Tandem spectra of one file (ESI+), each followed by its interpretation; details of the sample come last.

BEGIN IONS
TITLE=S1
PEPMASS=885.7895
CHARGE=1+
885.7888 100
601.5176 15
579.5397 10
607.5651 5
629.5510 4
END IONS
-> Assigned ions: 629.5510 C39H74NaO4+, 601.5176 C37H70NaO4+. Best ion formula, uncertain: C55H106NaO6+.

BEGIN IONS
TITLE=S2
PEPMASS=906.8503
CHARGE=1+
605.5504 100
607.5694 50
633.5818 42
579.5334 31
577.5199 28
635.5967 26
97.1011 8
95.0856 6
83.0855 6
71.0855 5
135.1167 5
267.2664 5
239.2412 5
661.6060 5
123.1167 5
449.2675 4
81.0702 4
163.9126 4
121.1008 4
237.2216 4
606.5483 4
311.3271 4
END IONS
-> Fragments: 633.5818 C41H77O4+, 605.5504 C39H73O4+. triacylglycerol; TG 54:1; C57H108O6; [M+NH4]+.

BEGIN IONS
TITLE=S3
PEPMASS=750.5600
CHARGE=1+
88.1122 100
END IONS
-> No annotation.

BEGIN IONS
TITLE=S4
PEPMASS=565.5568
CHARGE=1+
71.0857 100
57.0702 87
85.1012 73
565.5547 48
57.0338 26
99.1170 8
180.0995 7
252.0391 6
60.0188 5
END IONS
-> Fragment formulas: 71.0857 C5H11+, 57.0702 C4H9+. Level 4: C37H73O3+.

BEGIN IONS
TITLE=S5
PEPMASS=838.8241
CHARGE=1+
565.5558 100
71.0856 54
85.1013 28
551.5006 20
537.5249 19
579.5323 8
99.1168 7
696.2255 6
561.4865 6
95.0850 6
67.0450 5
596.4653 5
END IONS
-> Assigned ions: 565.5558 C37H73O3+, 85.1013 C6H13+, 71.0856 C5H11+. Best ion formula, uncertain: C53H108NO5+.

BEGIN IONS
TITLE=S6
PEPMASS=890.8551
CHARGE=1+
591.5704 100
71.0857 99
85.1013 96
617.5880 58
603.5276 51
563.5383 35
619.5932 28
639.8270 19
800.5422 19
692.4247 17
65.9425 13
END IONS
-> Peaks explained: 617.5880 C41H77O3+, 591.5704 C39H75O3+, 563.5383 C37H71O3+, 85.1013 C6H13+, 71.0857 C5H11+. Best ion formula, uncertain: C57H112NO5+.

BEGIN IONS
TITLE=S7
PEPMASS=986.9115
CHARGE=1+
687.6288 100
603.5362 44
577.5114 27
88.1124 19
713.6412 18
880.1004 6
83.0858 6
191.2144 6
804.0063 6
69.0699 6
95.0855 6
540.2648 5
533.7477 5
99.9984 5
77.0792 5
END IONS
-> Main product ions: 687.6288 C45H83O4+, 603.5362 C39H71O4+, 83.0858 C6H11+, 69.0699 C5H9+. The ion is C63H120NO6+. Class: Glycerolipids. Confidence 1.00.

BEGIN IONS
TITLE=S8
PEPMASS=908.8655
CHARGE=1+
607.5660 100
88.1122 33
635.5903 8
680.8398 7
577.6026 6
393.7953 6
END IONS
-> The ion is C57H114NO6+. Class: Glycerolipids. Confidence 1.00.

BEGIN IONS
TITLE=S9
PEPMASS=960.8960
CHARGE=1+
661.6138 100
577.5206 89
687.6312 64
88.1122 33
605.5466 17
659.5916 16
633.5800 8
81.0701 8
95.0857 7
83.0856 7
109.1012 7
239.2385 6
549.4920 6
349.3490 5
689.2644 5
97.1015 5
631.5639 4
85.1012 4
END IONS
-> Fragment formulas: 687.6312 C45H83O4+, 661.6138 C43H81O4+, 633.5800 C41H77O4+, 577.5206 C37H69O4+, 95.0857 C7H11+, 81.0701 C6H9+. The ion is C61H118NO6+. Class: Glycerolipids. Confidence 1.00.

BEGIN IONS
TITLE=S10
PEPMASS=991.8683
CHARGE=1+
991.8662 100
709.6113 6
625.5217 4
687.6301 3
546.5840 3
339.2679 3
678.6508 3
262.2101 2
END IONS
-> Best ion formula, uncertain: C63H116NaO6+.

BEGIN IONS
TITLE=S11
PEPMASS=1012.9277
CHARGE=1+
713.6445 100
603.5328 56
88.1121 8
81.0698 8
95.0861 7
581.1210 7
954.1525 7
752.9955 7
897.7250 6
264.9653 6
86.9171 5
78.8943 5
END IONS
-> Main product ions: 713.6445 C47H85O4+, 603.5328 C39H71O4+, 88.1121 C5H14N+. Lipid: TG 62:4 (C65H118O6, [M+NH4]+).

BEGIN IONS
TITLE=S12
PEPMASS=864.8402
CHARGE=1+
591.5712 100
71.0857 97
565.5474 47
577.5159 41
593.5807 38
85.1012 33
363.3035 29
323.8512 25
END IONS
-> Fragment formulas: 591.5712 C39H75O3+, 85.1012 C6H13+, 71.0857 C5H11+. Ion C55H110NO5+, likely [M+NH4]+ of C55H106O5; structure open. Class: Glycerolipids. Confidence 0.97.

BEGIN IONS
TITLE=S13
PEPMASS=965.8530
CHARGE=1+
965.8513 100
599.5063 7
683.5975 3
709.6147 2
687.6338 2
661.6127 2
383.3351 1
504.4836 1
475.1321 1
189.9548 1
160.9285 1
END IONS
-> Best ion formula, uncertain: C61H114NaO6+.

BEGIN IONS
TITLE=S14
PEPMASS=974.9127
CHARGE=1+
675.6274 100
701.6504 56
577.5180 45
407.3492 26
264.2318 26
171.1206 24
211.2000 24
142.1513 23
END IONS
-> Fragments: 675.6274 C44H83O4+, 577.5180 C37H69O4+. The ion is C62H120NO6+. Class: Glycerolipids. Confidence 0.97.

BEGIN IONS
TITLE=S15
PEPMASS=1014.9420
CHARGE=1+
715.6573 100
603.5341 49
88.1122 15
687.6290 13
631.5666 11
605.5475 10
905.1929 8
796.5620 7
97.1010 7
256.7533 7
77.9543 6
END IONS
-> Fragments: 715.6573 C47H87O4+, 687.6290 C45H83O4+, 603.5341 C39H71O4+. The ion is C65H124NO6+. Class: Glycerolipids. Confidence 0.99.

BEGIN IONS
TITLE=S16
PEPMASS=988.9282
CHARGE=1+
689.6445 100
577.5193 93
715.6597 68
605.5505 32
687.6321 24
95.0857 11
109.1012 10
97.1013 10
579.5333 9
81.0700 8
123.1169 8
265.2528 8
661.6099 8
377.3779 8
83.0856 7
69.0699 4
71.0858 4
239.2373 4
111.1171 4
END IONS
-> Peaks explained: 715.6597 C47H87O4+, 689.6445 C45H85O4+, 687.6321 C45H83O4+, 605.5505 C39H73O4+, 577.5193 C37H69O4+, 95.0857 C7H11+. triacylglycerol; TG 60:2; C63H118O6; [M+NH4]+.

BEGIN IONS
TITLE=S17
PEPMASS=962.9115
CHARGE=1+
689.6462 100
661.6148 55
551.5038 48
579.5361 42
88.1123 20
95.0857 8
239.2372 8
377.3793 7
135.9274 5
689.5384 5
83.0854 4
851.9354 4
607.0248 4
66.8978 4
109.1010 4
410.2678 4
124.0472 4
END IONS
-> Peaks explained: 689.6462 C45H85O4+, 661.6148 C43H81O4+, 551.5038 C35H67O4+. The ion is C61H120NO6+. Class: Glycerolipids. Confidence 1.00.

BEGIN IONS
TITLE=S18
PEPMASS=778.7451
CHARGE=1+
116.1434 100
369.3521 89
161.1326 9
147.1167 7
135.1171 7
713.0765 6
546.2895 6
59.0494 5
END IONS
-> Main product ions: 369.3521 C27H45+, 161.1326 C12H17+, 147.1167 C11H15+, 135.1171 C10H15+. The ion is C53H96NO2+. Class: Steroids and steroid derivatives. Confidence 0.99.

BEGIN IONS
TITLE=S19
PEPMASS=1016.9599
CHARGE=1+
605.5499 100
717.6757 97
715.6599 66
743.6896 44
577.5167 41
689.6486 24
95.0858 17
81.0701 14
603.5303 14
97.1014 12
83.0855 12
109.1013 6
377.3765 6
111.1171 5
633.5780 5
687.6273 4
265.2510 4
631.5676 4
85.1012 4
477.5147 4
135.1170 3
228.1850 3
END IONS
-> Peaks explained: 743.6896 C49H91O4+, 717.6757 C47H89O4+, 715.6599 C47H87O4+, 605.5499 C39H73O4+, 95.0858 C7H11+, 81.0701 C6H9+. Lipid: TG 62:2 (C65H122O6, [M+NH4]+).

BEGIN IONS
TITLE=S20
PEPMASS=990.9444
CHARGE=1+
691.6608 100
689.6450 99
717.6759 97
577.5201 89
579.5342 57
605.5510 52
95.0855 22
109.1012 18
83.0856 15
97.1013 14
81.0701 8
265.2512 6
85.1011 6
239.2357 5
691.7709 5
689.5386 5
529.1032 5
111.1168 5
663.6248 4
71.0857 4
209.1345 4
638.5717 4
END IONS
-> Level 3: TG 60:1 | C63H120O6 | [M+NH4]+.

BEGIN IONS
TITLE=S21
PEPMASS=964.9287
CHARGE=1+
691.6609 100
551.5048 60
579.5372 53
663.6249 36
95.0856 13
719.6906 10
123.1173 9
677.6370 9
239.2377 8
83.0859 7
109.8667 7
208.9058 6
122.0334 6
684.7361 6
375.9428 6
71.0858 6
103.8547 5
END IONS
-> Peaks explained: 691.6609 C45H87O4+, 579.5372 C37H71O4+, 551.5048 C35H67O4+, 95.0856 C7H11+. Level 3: TG 58:0 | C61H118O6 | [M+NH4]+.

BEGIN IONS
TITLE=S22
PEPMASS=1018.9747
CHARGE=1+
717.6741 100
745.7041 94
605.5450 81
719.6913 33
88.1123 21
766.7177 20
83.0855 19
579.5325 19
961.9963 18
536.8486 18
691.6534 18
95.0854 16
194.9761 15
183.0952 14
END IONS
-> The ion is C65H128NO6+. Class: Glycerolipids. Confidence 0.99.

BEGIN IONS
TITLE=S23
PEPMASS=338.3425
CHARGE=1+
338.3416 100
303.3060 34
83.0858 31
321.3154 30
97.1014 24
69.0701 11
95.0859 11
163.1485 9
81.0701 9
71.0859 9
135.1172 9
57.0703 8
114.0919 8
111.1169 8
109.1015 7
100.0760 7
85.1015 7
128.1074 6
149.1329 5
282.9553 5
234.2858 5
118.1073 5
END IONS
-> Fragments: 303.3060 C22H39+, 83.0858 C6H11+. [M+H]+ of FA 22:1 amide, C22H43NO. Confidence 0.97.

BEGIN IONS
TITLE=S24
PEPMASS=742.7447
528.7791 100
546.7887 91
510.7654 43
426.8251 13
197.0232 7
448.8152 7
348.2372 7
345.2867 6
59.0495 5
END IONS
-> No annotation.

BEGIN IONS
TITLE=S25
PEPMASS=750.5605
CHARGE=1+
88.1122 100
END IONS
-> No annotation.

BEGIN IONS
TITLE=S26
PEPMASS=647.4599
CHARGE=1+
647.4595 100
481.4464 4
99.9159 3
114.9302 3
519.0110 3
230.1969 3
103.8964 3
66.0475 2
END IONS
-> Unknown.

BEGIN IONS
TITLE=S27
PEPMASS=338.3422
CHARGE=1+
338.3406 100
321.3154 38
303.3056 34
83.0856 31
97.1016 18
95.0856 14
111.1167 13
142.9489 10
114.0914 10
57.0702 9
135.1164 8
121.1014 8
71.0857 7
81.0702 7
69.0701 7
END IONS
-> Fragment formulas: 321.3154 C22H41O+, 303.3056 C22H39+, 111.1167 C8H15+, 97.1016 C7H13+, 95.0856 C7H11+, 83.0856 C6H11+. [M+H]+ of FA 22:1 amide, C22H43NO. Confidence 0.97.

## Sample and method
Organism or sample type: Homo sapiens
Instrument: Thermo Q Exactive Orbitrap
Preparation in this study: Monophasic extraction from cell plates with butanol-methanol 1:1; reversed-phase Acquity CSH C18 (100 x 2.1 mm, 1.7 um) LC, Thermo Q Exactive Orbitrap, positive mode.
Material: prostate cancer cells
Strain: 22Rv1
Extract: butanol-methanol 1:1
Genotype: THEM6 knockout 2 (CRISPR)
This injection: condition: 22rv1_T6_KO2
Project: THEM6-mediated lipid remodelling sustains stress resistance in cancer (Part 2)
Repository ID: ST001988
